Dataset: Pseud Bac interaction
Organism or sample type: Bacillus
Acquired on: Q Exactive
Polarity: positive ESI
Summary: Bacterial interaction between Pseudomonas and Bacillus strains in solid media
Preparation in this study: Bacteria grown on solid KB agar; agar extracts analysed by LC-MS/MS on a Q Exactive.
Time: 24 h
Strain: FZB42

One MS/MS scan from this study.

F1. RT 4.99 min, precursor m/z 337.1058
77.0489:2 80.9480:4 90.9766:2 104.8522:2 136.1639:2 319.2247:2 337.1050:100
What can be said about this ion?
Not annotated.
